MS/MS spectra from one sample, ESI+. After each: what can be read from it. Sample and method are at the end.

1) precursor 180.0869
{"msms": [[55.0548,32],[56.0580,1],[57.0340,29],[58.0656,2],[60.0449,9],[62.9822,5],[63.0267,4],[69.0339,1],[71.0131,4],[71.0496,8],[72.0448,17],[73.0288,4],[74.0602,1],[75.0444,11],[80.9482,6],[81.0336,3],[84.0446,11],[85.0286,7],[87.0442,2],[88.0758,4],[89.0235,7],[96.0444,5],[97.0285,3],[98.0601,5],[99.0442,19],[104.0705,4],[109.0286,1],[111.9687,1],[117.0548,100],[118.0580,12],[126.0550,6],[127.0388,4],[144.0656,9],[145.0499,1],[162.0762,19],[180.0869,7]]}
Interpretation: The ion is C6H14NO5+. (p = 0.99). Eluted at 14 s.
Annotated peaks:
55.0548: C4H7+
57.0340: C3H5O+
60.0449: C2H6NO+
71.0131: C3H3O2+
71.0496: C4H7O+
72.0448: C3H6NO+
73.0288: C3H5O2+
75.0444: C3H7O2+
84.0446: C4H6NO+ (C2H8O4 lost)
85.0286: C4H5O2+ (C2H9NO3 lost)
89.0235: C3H5O3+ (C3H9NO2 lost)
96.0444: C5H6NO+ (CH8O4 lost)
98.0601: C5H8NO+ (CH6O4 lost)
99.0442: C5H7O2+ (CH7NO3 lost)
117.0548: C5H9O3+ (CH5NO2 lost)
126.0550: C6H8NO2+ (3 H2O lost)
144.0656: C6H10NO3+ (2 H2O lost)
162.0762: C6H12NO4+ (H2O lost)
180.0869: C6H14NO5+ precursor

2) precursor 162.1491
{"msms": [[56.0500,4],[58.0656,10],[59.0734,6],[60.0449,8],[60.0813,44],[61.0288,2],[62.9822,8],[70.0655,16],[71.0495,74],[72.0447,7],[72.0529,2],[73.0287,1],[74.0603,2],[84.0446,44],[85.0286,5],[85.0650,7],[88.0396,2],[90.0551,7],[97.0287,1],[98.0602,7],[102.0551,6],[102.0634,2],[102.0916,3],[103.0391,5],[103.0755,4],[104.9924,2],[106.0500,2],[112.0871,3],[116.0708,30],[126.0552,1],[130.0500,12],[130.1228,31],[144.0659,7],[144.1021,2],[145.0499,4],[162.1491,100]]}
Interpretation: The ion is C8H20NO2+. (p = 0.99). Eluted at 16 s.
Ranked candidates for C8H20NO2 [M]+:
18% (4-hydroxy-4-methoxybutyl)-trimethylazanium, COC(O)CCC[N+](C)(C)C
3% COCCC(O)C[N+](C)(C)C (in silico)
79% not listed
Annotated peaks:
56.0500: C3H6N+
58.0656: C3H8N+
60.0449: C2H6NO+
60.0813: C3H10N+
70.0655: C4H8N+ (C4H12O2 lost)
71.0495: C4H7O+ (C4H13NO lost)
72.0447: C3H6NO+ (C5H14O lost)
85.0650: C5H9O+ (C3H11NO lost)
90.0551: C3H8NO2+ (C5H12 lost)
102.0916: C5H12NO+ (C3H8O lost)
103.0755: C5H11O2+ (C3H9N lost)
130.1228: C7H16NO+ (CH4O lost)
162.1491: C8H20NO2+ precursor

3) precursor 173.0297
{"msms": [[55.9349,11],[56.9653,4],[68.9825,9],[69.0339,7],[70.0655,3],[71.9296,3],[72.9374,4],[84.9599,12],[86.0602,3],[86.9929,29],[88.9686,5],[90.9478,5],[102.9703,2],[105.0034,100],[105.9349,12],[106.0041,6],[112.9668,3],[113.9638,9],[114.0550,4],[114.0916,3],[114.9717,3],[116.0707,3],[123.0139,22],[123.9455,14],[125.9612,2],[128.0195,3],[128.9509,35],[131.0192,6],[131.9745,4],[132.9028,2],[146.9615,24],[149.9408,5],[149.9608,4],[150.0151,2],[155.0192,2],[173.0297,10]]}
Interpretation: No confident match or formula. Eluted at 21 s.

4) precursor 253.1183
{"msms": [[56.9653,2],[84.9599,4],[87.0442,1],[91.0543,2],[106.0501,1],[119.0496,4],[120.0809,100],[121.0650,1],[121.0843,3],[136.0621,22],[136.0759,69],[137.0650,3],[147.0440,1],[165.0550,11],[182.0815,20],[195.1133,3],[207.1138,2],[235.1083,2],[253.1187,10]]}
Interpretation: Ion C12H17N2O4+, likely [M+H]+ of C12H16N2O4; structure open. Class: Carboxylic acids and derivatives. (p = 0.94). Eluted at 25 s.
Ranked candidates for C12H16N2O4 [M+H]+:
38% H-Phe-Ser-OH, NC(Cc1ccccc1)C(=O)NC(CO)C(=O)O
62% not listed
Annotated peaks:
120.0809: C8H10N+
136.0759: C8H10NO+
165.0550: C9H9O3+ (C3H8N2O lost)
182.0815: C9H12NO3+ (C3H5NO lost)
253.1187: C12H17N2O4+ precursor

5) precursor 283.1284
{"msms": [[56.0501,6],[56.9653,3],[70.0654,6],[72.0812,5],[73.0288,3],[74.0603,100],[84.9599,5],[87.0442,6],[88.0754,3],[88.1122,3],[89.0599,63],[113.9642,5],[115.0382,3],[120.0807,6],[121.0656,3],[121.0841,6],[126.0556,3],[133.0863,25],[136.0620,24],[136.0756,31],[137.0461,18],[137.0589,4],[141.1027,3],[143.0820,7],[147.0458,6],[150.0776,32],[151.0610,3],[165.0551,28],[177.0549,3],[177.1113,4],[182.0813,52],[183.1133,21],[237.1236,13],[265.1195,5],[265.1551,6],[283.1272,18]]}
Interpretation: Ion C13H19N2O5+, likely [M+H]+ of C13H18N2O5; structure open. (p = 0.97). Eluted at 29 s.
Ranked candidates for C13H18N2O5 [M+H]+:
45% Thr-Tyr, CC(O)C(N)C(=O)NC(Cc1ccc(O)cc1)C(=O)O
55% not listed
Annotated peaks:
56.0501: C3H6N+
70.0654: C4H8N+
72.0812: C4H10N+
74.0603: C3H8NO+
87.0442: C4H7O2+
89.0599: C4H9O2+
120.0807: C8H10N+
133.0863: C6H13O3+
136.0756: C8H10NO+
143.0820: C6H11N2O2+
165.0551: C9H9O3+
182.0813: C9H12NO3+
183.1133: C9H15N2O2+
237.1236: C12H17N2O3+ (CH2O2 lost)
265.1195: C13H17N2O4+ (H2O lost)
283.1272: C13H19N2O5+ precursor

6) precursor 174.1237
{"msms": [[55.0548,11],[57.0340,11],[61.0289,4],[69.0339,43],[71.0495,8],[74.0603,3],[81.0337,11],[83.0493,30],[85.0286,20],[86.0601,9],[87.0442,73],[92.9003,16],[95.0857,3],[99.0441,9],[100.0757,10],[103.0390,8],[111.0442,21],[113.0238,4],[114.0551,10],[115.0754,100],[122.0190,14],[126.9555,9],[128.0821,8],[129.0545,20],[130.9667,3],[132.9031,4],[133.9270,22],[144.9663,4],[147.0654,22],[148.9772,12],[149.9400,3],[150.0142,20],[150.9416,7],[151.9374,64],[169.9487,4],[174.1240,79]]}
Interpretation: Ion C7H16N3O2+, likely [M+H]+ of C7H15N3O2; structure open. (p = 0.93). Eluted at 40 s.
Annotated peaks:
55.0548: C4H7+
57.0340: C3H5O+
69.0339: C4H5O+
71.0495: C4H7O+
81.0337: C5H5O+ (C2H11N3O lost)
83.0493: C5H7O+ (C2H9N3O lost)
85.0286: C4H5O2+ (C3H11N3 lost)
86.0601: C4H8NO+ (C3H8N2O lost)
87.0442: C4H7O2+ (C3H9N3 lost)
99.0441: C5H7O2+ (C2H9N3 lost)
100.0757: C5H10NO+ (C2H6N2O lost)
114.0551: C5H8NO2+ (C2H8N2 lost)
115.0754: C6H11O2+ (CH5N3 lost)
128.0821: C5H10N3O+ (C2H6O lost)
174.1240: C7H16N3O2+ precursor

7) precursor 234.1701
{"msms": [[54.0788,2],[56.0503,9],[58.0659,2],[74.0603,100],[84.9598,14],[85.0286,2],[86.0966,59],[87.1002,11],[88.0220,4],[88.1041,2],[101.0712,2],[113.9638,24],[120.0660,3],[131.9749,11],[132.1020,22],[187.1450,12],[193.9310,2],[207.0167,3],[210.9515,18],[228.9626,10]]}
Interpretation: The ion is C11H24NO4+. (p = 0.93). Eluted at 42 s.
Annotated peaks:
56.0503: C3H6N+
74.0603: C3H8NO+
86.0966: C5H12N+
132.1020: C6H14NO2+

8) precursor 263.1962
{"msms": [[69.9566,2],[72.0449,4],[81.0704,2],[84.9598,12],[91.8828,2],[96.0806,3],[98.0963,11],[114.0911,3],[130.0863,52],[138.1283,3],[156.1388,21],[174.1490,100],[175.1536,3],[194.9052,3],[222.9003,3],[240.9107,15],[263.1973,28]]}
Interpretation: Ion C12H27N2O4+, likely [M+H]+ of C12H26N2O4; structure open. (p = 0.96). Eluted at 45 s.
Annotated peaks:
72.0449: C3H6NO+
98.0963: C6H12N+
130.0863: C6H12NO2+
156.1388: C9H18NO+
174.1490: C9H20NO2+ (C3H7NO2 lost)
263.1973: C12H27N2O4+ precursor

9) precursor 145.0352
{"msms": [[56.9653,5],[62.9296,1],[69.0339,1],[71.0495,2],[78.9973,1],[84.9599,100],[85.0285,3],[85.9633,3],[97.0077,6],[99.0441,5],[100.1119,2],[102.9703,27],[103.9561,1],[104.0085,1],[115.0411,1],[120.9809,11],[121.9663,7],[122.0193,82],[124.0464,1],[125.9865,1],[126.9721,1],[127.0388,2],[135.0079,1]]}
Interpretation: No annotation. Eluted at 60 s.

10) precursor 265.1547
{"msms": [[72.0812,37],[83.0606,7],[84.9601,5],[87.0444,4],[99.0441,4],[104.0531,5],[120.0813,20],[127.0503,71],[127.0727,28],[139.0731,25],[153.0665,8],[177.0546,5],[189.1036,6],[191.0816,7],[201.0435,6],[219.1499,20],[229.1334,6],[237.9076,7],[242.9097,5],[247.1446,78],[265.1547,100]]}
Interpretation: Ion C14H21N2O3+, likely [M+H]+ of C14H20N2O3; structure open. (p = 0.74). Eluted at 91 s.
Annotated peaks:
72.0812: C4H10N+
83.0606: C4H7N2+
87.0444: C4H7O2+
99.0441: C5H7O2+
120.0813: C8H10N+
127.0503: C5H7N2O2+
153.0665: C7H9N2O2+
177.0546: C10H9O3+ (C4H12N2 lost)
191.0816: C10H11N2O2+ (C4H10O lost)
219.1499: C13H19N2O+ (CH2O2 lost)
229.1334: C14H17N2O+ (2 H2O lost)
247.1446: C14H19N2O2+ (H2O lost)
265.1547: C14H21N2O3+ precursor

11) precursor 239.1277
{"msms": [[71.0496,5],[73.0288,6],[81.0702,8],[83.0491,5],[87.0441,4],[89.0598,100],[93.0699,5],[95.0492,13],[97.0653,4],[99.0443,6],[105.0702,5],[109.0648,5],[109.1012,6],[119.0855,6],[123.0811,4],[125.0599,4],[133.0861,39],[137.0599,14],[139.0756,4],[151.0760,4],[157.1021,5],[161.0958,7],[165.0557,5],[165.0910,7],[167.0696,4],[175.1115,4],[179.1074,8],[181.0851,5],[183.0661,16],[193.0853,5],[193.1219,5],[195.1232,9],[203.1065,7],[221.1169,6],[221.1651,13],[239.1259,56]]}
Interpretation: No confident match or formula. Eluted at 105 s.

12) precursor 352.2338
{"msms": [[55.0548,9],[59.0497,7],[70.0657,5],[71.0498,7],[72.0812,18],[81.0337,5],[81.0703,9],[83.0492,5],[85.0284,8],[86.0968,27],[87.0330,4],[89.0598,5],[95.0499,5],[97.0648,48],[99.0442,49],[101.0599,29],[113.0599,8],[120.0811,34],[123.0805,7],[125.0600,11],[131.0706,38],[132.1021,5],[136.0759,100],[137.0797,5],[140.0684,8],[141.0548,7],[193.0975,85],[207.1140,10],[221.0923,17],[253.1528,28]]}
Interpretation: The ion is C16H34NO7+. (p = 0.94). Eluted at 109 s.
Annotated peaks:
55.0548: C4H7+
59.0497: C3H7O+
71.0498: C4H7O+
81.0337: C5H5O+
81.0703: C6H9+
83.0492: C5H7O+
85.0284: C4H5O2+
89.0598: C4H9O2+
95.0499: C6H7O+
97.0648: C6H9O+
99.0442: C5H7O2+
101.0599: C5H9O2+
113.0599: C6H9O2+
123.0805: C8H11O+
125.0600: C7H9O2+
131.0706: C6H11O3+
141.0548: C7H9O3+

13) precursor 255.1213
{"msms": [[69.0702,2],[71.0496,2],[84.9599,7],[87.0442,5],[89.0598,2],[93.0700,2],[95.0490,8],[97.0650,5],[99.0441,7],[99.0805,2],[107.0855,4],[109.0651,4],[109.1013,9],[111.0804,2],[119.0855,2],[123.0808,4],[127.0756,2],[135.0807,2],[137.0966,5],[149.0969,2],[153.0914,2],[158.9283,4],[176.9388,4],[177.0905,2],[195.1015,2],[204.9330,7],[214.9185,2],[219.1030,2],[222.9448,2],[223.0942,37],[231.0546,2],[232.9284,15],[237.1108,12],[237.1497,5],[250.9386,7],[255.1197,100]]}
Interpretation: Ion C11H20NaO5+, likely [M+Na]+ of C11H20O5; structure open. (p = 0.96). Eluted at 120 s.
Annotated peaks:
69.0702: C5H9+
71.0496: C4H7O+
87.0442: C4H7O2+
89.0598: C4H9O2+
93.0700: C7H9+
95.0490: C6H7O+
97.0650: C6H9O+
99.0441: C5H7O2+
99.0805: C6H11O+
107.0855: C8H11+
109.0651: C7H9O+
109.1013: C8H13+
111.0804: C7H11O+
119.0855: C9H11+
123.0808: C8H11O+
127.0756: C7H11O2+
135.0807: C9H11O+
137.0966: C9H13O+
149.0969: C10H13O+
153.0914: C9H13O2+
177.0905: C11H13O2+ (H7NaO3 lost)
195.1015: C11H15O3+ (H5NaO2 lost)
223.0942: C10H16NaO4+ (CH4O lost)
237.1108: C11H18NaO4+ (H2O lost)
255.1197: C11H20NaO5+ precursor

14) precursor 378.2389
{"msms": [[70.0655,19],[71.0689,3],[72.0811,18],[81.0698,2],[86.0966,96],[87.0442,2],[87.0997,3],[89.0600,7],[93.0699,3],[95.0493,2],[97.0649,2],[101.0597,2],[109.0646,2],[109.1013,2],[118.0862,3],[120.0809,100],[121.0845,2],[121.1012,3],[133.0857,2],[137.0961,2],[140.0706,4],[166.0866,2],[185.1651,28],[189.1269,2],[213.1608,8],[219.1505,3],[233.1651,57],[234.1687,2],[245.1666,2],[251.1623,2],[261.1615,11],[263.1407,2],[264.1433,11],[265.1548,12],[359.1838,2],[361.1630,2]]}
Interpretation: Ion C20H32N3O4+, likely [M+H]+ of C20H31N3O4; structure open. (p = 0.98). Eluted at 133 s.
Ranked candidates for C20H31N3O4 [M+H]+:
23% Ile-Phe-Val, CCC(C)C(N)C(=O)NC(Cc1ccccc1)C(=O)NC(C(=O)O)C(C)C
5% Leu-Phe-Val, CC(C)CC(N)C(=O)NC(Cc1ccccc1)C(=O)NC(C(=O)O)C(C)C
4% Leu-Val-Phe, CC(C)CC(N)C(=O)NC(C(=O)NC(Cc1ccccc1)C(=O)O)C(C)C
68% not listed
Annotated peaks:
70.0655: C4H8N+
72.0811: C4H10N+
86.0966: C5H12N+
120.0809: C8H10N+
185.1651: C10H21N2O+
213.1608: C11H21N2O2+
233.1651: C14H21N2O+
265.1548: C14H21N2O3+

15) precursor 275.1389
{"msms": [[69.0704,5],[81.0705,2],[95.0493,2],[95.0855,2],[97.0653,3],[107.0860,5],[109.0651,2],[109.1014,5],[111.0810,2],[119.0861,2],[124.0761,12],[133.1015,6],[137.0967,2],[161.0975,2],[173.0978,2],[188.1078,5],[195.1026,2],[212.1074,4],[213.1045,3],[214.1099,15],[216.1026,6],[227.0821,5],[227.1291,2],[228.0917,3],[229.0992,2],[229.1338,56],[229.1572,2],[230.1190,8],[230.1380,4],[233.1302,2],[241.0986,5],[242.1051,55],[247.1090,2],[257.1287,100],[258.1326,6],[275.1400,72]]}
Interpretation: Ion C15H19N2O3+, likely [M+H]+ of C15H18N2O3; structure open. (p = 0.92). Eluted at 147 s.
Annotated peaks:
69.0704: C5H9+
107.0860: C8H11+
109.1014: C8H13+
124.0761: C7H10NO+
133.1015: C10H13+
188.1078: C12H14NO+ (C3H5NO2 lost)
212.1074: C14H14NO+ (CH5NO2 lost)
214.1099: C13H14N2O+•
216.1026: C13H14NO2+ (C2H5NO lost)
227.0821: C13H11N2O2+ (C2H8O lost)
229.1338: C14H17N2O+ (CH2O2 lost)
241.0986: C14H13N2O2+ (CH6O lost)
242.1051: C14H14N2O2+•
257.1287: C15H17N2O2+ (H2O lost)
275.1400: C15H19N2O3+ precursor

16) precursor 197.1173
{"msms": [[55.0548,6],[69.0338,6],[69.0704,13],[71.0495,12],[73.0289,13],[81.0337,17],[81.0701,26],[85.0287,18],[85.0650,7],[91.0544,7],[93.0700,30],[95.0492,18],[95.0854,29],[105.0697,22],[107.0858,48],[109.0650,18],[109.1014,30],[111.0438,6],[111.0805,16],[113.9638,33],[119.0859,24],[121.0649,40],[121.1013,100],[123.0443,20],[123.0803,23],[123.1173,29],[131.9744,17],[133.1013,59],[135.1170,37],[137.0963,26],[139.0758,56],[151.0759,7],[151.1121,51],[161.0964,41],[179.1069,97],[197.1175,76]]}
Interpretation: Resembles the [M+H-H2O]+ spectrum of 5-(6-Methyl-6-hydroxyheptyl)furan-2(5H)-one (CC(C)(O)CCCCCC1C=CC(=O)O1, m/z 195.1380); the precursor differs by +O -CH2. That gives C11H17O3+. The formula is firmer than the structure. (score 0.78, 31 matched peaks). Eluted at 154 s.
Annotated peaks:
55.0548: C4H7+
69.0338: C4H5O+
69.0704: C5H9+
71.0495: C4H7O+
73.0289: C3H5O2+
81.0337: C5H5O+
81.0701: C6H9+
85.0287: C4H5O2+
85.0650: C5H9O+
93.0700: C7H9+
95.0492: C6H7O+
95.0854: C7H11+
105.0697: C8H9+ (C3H8O3 lost)
107.0858: C8H11+ (C3H6O3 lost)
109.0650: C7H9O+ (C4H8O2 lost)
109.1014: C8H13+ (C3H4O3 lost)
111.0438: C6H7O2+ (C5H10O lost)
111.0805: C7H11O+ (C4H6O2 lost)
119.0859: C9H11+ (C2H6O3 lost)
121.0649: C8H9O+ (C3H8O2 lost)
121.1013: C9H13+ (C2H4O3 lost)
123.0443: C7H7O2+ (C4H10O lost)
123.0803: C8H11O+ (C3H6O2 lost)
123.1173: C9H15+ (C2H2O3 lost)
133.1013: C10H13+ (CH2O2 + H2O lost)
135.1170: C10H15+ (CH2O3 lost)
137.0963: C9H13O+ (C2H4O2 lost)
139.0758: C8H11O2+ (C3H6O lost)
151.0759: C9H11O2+ (C2H6O lost)
151.1121: C10H15O+ (CH2O2 lost)
161.0964: C11H13O+ (2 H2O lost)
179.1069: C11H15O2+ (H2O lost)
197.1175: C11H17O3+ precursor

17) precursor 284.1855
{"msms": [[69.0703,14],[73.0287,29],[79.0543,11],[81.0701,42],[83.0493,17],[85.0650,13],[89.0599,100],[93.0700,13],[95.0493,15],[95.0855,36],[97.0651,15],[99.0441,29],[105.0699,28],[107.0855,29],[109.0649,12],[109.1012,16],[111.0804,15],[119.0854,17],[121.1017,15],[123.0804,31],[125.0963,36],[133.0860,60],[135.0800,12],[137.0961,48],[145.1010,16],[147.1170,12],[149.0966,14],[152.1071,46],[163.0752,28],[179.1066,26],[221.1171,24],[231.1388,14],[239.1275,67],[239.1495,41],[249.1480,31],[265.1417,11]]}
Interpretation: The ion is C15H26NO4+. (p = 1.00). Eluted at 158 s.
Annotated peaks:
69.0703: C5H9+
73.0287: C3H5O2+
79.0543: C6H7+
81.0701: C6H9+
83.0493: C5H7O+
85.0650: C5H9O+
93.0700: C7H9+
95.0493: C6H7O+
95.0855: C7H11+
97.0651: C6H9O+
99.0441: C5H7O2+
105.0699: C8H9+
107.0855: C8H11+
109.0649: C7H9O+
109.1012: C8H13+
111.0804: C7H11O+
119.0854: C9H11+
121.1017: C9H13+
123.0804: C8H11O+
125.0963: C8H13O+
135.0800: C9H11O+
137.0961: C9H13O+
145.1010: C11H13+
147.1170: C11H15+
149.0966: C10H13O+
152.1071: C9H14NO+
179.1066: C11H15O2+
221.1171: C13H17O3+ (C2H9NO lost)
231.1388: C15H19O2+ (2 H2O + NH3 lost)
239.1275: C13H19O4+ (C2H7N lost)
249.1480: C15H21O3+ (H2O + NH3 lost)

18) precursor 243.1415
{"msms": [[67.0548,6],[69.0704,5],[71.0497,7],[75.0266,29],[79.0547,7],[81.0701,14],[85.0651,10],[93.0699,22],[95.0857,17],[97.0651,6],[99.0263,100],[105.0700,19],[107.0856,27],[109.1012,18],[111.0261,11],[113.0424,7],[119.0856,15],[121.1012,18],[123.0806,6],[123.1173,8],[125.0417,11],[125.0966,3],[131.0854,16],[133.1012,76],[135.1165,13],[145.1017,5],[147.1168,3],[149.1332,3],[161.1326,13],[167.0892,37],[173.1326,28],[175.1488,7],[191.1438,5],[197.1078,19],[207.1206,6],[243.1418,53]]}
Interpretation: The ion is C13H23O2S+. (p = 0.94). Eluted at 161 s.
Annotated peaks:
67.0548: C5H7+
69.0704: C5H9+
71.0497: C4H7O+
75.0266: C3H7S+
79.0547: C6H7+
81.0701: C6H9+
85.0651: C5H9O+
93.0699: C7H9+
95.0857: C7H11+
97.0651: C6H9O+
99.0263: C5H7S+
105.0700: C8H9+
107.0856: C8H11+
109.1012: C8H13+
111.0261: C6H7S+
113.0424: C6H9S+
119.0856: C9H11+
121.1012: C9H13+
123.0806: C8H11O+
123.1173: C9H15+
125.0417: C7H9S+
131.0854: C10H11+
133.1012: C10H13+
135.1165: C10H15+
145.1017: C11H13+ (C2H10O2S lost)
161.1326: C12H17+ (CH6O2S lost)
167.0892: C10H15S+ (C3H8O2 lost)
173.1326: C13H17+ (H6O2S lost)
175.1488: C13H19+ (H4O2S lost)
191.1438: C13H19O+ (H4OS lost)
207.1206: C13H19S+ (2 H2O lost)
243.1418: C13H23O2S+ precursor

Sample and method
Source given for the study: environmental samples
Instrument: Q Exactive
Preparation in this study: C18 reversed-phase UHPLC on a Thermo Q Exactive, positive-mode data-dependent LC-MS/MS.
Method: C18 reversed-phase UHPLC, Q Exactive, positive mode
Study: EMP 500 Metabolomics
Tags: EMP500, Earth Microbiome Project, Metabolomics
